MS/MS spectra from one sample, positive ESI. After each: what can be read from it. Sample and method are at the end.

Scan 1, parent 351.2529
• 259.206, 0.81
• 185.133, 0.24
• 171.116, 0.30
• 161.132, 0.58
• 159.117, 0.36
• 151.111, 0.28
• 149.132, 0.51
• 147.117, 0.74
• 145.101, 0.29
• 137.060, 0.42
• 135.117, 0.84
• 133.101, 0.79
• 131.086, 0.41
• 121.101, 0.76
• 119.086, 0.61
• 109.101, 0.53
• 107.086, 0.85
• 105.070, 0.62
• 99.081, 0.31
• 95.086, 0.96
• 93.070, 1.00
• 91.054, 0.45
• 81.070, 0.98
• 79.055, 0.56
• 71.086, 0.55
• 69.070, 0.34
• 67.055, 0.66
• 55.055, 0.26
Tentative: 10-Gingerol (C21H34O4, [M+H]+), CCCCCCCCCC(O)CC(=O)CCc1ccc(O)c(OC)c1, or a close isomer. The spectrum does not place double bonds or branches. (Phenols). RT = 4.8 min

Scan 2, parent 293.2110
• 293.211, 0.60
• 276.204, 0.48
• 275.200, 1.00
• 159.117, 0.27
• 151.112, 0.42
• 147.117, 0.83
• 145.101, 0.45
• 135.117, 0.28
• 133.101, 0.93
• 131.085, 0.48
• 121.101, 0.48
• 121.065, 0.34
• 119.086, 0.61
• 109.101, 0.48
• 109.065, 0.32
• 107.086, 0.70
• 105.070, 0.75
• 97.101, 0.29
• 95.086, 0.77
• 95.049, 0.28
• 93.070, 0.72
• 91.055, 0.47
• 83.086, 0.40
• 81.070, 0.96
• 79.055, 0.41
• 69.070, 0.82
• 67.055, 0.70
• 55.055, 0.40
[M+H-2H2O]+ of FA 18:2;O3, C18H32O5; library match, given at the level the spectrum supports. (fatty acid). RT = 5.1 min

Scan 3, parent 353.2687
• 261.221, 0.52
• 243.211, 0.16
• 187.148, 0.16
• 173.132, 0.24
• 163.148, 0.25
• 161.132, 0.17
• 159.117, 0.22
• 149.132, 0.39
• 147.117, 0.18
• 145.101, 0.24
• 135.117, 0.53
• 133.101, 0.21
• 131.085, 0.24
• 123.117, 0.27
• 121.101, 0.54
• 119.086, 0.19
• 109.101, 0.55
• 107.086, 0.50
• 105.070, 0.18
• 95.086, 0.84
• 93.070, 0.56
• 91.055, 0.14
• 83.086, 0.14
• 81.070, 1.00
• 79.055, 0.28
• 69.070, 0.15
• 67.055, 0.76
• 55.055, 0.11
[M+H]+ of MG 18:3, C21H36O4; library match, given at the level the spectrum supports. (monoacylglycerol). RT = 5.2 min

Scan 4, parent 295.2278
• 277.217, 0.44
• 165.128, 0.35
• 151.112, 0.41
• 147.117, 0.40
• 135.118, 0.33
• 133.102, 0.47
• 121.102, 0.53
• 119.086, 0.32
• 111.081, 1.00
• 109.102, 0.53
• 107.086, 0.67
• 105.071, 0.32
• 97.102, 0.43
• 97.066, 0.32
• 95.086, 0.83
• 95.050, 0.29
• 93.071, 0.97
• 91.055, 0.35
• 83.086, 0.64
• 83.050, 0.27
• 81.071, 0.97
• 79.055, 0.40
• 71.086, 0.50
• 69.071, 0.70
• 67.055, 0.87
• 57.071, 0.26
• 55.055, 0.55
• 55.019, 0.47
Level 4: C18H30O3 | [M+H]+. RT = 5.0 min

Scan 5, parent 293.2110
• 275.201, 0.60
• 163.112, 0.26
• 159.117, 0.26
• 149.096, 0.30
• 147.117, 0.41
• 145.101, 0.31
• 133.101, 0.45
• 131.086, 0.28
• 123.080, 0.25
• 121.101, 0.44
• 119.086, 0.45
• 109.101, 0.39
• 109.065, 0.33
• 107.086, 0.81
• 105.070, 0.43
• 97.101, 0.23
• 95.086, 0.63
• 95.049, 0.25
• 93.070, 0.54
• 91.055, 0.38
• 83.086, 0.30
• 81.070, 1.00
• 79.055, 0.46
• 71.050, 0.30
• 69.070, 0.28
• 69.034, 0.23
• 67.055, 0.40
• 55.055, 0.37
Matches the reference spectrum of FA 18:3;O2: C18H30O4, ion [M+H-H2O]+. RT = 4.9 min

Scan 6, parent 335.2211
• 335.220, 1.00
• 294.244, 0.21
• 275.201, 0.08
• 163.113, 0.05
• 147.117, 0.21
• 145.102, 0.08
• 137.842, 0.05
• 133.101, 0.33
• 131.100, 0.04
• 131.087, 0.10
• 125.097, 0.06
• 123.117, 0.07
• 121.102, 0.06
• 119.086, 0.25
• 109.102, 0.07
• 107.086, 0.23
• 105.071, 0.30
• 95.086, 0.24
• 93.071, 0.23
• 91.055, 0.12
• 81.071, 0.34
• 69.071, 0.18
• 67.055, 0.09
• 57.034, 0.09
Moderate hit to 1,10a-dihydroxy-4,4,7,11b-tetramethyl-1,2,3,4a,5,6,6a,7,11,11a-decahydronaphtho[2,1-f][1]benzofuran-9-one, CC1C2=CC(=O)OC2(O)CC2C1CCC1C(C)(C)CCC(O)C21C; C20H30O4 as [M+H]+. The formula is firmer than the structure. Compound class: Organoheterocyclic compounds / Naphthofurans. RT = 4.9 min

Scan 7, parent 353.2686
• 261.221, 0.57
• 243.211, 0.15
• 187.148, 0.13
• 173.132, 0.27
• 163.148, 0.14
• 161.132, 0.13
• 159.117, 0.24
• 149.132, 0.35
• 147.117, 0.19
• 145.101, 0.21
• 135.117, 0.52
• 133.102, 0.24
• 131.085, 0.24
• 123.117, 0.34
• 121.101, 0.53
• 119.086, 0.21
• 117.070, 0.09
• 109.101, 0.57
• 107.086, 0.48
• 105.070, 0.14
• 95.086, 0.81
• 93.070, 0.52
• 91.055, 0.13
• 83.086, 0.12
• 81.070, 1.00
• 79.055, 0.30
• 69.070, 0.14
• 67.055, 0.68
[M+H]+ of MG 18:3, C21H36O4; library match, given at the level the spectrum supports. The chain is known only by its carbons and double bonds. Belongs to monoacylglycerol. RT = 5.3 min

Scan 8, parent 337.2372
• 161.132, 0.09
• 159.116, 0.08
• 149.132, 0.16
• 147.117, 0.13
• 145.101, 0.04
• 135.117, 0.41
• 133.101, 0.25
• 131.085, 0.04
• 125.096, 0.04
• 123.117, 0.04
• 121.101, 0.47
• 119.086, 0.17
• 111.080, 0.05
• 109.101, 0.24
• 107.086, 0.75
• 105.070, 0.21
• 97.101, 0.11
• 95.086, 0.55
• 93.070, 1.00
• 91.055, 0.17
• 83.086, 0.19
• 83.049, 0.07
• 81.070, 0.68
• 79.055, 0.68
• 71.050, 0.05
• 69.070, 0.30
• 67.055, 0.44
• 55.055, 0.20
Putatively Prostaglandin H1 (C20H34O5, [M+H-H2O]+): CCCCCC(O)C=CC1C2CC(OO2)C1CCCCCCC(=O)O. RT = 5.1 min

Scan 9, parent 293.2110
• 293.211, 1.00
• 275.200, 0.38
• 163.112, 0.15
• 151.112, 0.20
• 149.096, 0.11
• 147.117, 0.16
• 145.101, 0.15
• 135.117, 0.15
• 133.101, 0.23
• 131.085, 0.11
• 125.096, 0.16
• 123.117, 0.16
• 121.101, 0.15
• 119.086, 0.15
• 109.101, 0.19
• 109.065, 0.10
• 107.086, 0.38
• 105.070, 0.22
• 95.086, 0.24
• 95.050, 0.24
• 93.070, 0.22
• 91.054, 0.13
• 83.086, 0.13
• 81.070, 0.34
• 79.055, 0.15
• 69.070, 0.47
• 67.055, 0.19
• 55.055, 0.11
The precursor loses H2O (water) to 275.200. Lipid FA 18:2;O3 (C18H32O5, [M+H-2H2O]+), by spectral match. RT = 5.2 min

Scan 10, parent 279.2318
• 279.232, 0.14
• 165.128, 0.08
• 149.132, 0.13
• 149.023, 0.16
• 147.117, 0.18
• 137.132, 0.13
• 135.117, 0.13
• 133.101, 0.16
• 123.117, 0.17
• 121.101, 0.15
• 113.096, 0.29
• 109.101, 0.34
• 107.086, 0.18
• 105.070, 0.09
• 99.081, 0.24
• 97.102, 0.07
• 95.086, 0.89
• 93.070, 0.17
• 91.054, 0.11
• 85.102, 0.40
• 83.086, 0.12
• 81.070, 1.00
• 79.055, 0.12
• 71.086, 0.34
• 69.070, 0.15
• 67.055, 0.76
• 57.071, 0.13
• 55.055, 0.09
Fragment formulas: 95.086 C7H11+, 81.070 C6H9+. Lipid FA 18:2;O (C18H32O3, [M+H-H2O]+), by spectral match. RT = 4.8 min

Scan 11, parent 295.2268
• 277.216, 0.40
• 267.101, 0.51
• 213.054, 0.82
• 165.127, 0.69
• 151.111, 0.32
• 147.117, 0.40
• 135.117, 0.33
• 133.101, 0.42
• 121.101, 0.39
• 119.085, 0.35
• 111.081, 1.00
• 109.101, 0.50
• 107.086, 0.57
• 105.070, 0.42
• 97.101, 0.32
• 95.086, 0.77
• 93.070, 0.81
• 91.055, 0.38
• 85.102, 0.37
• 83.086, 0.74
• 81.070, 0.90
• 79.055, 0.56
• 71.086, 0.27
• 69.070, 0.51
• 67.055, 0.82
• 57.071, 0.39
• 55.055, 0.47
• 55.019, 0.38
Assigned ions: 111.081 C7H11O+, 95.086 C7H11+, 93.070 C7H9+, 83.086 C6H11+, 81.070 C6H9+, 67.055 C5H7+. Formula only (level 4): C18H30O3, [M+H]+. RT = 5.0 min

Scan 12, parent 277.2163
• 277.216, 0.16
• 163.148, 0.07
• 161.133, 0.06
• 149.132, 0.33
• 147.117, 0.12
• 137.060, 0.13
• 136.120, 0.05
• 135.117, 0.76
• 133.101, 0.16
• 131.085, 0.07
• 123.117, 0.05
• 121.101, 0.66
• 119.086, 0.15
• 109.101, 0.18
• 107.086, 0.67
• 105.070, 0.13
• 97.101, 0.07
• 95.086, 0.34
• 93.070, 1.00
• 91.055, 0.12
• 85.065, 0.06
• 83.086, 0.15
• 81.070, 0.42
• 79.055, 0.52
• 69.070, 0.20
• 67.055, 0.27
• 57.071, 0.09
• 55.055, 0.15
Fragment formulas: 107.086 C8H11+, 93.070 C7H9+, 79.055 C6H7+. [M+H-H2O]+ of FA 18:3;O, C18H30O3; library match, given at the level the spectrum supports. RT = 5.2 min

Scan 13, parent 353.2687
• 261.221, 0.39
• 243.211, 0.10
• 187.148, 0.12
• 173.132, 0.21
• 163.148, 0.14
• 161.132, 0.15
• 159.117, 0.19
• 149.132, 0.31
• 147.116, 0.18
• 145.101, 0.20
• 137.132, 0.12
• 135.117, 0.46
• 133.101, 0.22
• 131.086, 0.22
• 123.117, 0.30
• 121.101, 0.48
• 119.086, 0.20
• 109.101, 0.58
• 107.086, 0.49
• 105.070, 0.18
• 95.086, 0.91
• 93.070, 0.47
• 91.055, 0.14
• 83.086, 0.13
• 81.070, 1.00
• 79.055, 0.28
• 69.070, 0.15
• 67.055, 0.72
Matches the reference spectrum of MG 18:3: C21H36O4, ion [M+H]+. RT = 5.1 min

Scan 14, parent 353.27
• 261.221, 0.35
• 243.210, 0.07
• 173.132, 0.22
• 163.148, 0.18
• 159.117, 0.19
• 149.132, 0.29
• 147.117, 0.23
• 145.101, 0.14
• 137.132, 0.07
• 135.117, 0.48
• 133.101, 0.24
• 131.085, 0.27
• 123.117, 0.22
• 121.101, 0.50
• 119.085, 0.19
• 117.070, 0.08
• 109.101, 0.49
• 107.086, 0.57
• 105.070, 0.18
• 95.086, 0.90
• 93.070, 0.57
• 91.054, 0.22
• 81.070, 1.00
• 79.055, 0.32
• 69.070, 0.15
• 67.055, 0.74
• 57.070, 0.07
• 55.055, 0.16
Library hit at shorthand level: MG 18:3 | C21H36O4 | [M+H]+. The chain is known only by its carbons and double bonds. RT = 5.1 min

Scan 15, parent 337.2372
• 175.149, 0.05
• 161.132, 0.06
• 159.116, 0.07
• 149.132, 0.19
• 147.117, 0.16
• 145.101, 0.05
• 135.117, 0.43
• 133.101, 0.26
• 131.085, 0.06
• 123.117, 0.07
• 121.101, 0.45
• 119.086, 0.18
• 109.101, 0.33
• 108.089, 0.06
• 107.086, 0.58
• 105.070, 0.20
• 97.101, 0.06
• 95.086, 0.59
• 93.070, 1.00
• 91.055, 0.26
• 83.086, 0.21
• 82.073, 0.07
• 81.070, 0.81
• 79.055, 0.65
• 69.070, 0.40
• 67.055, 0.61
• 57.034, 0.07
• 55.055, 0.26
Putatively Prostaglandin H1 (C20H34O5, [M+H-H2O]+): CCCCCC(O)C=CC1C2CC(OO2)C1CCCCCCC(=O)O. Compound class: Lipids and lipid-like molecules / Fatty Acyls. RT = 5.2 min

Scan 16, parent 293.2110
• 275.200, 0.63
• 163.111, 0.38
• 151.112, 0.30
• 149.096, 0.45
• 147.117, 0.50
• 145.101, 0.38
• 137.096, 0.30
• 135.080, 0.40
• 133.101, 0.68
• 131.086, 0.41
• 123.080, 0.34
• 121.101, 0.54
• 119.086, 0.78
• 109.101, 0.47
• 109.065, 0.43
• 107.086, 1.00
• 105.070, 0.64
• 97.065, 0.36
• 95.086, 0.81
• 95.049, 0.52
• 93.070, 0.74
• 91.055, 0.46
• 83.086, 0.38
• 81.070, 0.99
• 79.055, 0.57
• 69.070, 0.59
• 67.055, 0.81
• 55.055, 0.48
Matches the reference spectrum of FA 18:3;O2: C18H30O4, ion [M+H-H2O]+. RT = 4.8 min

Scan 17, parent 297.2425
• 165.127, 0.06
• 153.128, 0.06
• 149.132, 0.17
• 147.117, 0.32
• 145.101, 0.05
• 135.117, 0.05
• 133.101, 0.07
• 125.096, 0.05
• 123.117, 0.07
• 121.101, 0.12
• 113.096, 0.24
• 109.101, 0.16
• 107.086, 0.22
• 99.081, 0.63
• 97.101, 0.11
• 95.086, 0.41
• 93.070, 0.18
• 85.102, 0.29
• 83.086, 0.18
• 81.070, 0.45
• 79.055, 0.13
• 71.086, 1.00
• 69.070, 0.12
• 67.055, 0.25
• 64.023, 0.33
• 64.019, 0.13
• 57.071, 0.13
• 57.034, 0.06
FA 18:1;O2, C18H34O4, [M+H-H2O]+ (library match). RT = 4.9 min

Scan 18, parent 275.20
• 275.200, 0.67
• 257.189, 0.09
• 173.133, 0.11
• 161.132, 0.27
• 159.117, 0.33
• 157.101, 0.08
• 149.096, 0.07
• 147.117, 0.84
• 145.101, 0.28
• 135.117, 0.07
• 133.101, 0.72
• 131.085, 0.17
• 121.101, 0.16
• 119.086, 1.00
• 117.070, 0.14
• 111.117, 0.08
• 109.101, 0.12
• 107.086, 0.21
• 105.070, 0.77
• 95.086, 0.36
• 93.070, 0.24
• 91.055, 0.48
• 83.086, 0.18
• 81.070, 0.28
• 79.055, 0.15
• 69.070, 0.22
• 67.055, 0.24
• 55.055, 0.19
Assigned ions: 159.117 C12H15+, 147.117 C11H15+, 119.086 C9H11+, 105.070 C8H9+, 95.086 C7H11+, 91.055 C7H7+. FA 18:4;O, C18H28O3, [M+H-H2O]+ (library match). The places of the oxygens and of any double bond are not determined. Compound class: fatty acid. RT = 5.3 min

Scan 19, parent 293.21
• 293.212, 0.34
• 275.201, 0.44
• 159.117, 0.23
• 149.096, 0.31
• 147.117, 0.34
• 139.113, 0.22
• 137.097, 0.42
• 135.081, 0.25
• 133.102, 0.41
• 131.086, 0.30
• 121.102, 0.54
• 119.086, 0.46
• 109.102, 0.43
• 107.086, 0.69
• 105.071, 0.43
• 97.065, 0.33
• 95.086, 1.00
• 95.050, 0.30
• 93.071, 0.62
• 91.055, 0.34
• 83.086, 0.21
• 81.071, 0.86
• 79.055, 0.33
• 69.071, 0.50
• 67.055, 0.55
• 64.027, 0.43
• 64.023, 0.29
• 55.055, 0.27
[M+H-H2O]+ of FA 18:3;O2, C18H30O4; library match, given at the level the spectrum supports. RT = 4.9 min

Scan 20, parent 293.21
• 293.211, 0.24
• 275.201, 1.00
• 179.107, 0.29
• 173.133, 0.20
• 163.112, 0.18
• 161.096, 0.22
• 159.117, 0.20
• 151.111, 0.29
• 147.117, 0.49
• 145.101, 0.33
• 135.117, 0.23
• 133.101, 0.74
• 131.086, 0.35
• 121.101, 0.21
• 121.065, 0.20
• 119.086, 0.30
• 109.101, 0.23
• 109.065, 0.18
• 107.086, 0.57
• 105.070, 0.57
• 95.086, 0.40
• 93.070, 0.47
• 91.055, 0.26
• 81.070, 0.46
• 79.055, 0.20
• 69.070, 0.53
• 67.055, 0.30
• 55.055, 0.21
[M+H-2H2O]+ of FA 18:2;O3, C18H32O5; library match, given at the level the spectrum supports. Compound class: fatty acid. RT = 5.1 min

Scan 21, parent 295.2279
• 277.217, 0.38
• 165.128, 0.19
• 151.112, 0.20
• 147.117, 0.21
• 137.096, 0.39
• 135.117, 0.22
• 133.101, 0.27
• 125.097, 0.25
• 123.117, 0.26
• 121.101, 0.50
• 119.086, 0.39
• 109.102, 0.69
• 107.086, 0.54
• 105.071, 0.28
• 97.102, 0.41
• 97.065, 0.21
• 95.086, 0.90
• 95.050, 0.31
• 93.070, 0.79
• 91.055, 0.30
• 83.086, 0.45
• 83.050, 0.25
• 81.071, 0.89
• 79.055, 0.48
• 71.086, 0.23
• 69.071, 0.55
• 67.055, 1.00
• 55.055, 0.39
Fragments: 95.086 C7H11+, 81.071 C6H9+, 67.055 C5H7+. Lipid FA 18:3;O (C18H30O3, [M+H]+), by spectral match. (fatty acid). RT = 4.9 min

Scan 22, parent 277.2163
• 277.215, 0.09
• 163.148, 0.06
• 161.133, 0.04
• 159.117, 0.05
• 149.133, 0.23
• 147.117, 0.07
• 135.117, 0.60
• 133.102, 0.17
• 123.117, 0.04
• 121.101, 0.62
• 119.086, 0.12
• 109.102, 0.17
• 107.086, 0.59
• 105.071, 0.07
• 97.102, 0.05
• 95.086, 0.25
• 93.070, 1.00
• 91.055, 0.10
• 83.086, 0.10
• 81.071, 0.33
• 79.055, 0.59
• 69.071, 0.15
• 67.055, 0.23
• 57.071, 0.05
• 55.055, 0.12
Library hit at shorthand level: FA 18:3;O | C18H30O3 | [M+H-H2O]+. RT = 5.3 min

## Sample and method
Source: Euphorbiaceae
MS platform: Q-Exactive Plus
Preparation in this study: Crude EtOAc extracts of plant material; Q-Exactive Plus, data-dependent MS2, positive ionisation mode.
Study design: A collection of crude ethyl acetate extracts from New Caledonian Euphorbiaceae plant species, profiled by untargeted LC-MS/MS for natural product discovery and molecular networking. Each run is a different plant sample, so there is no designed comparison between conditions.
Setting: New Caledonia
Material: plant crude extract
Extract: ethyl acetate
Method: Q-Exactive Plus, ddMS2, positive mode
Project: New Caledonian Euphorbiaceae part1
Tags: euphorbiaceae, new-caledonia
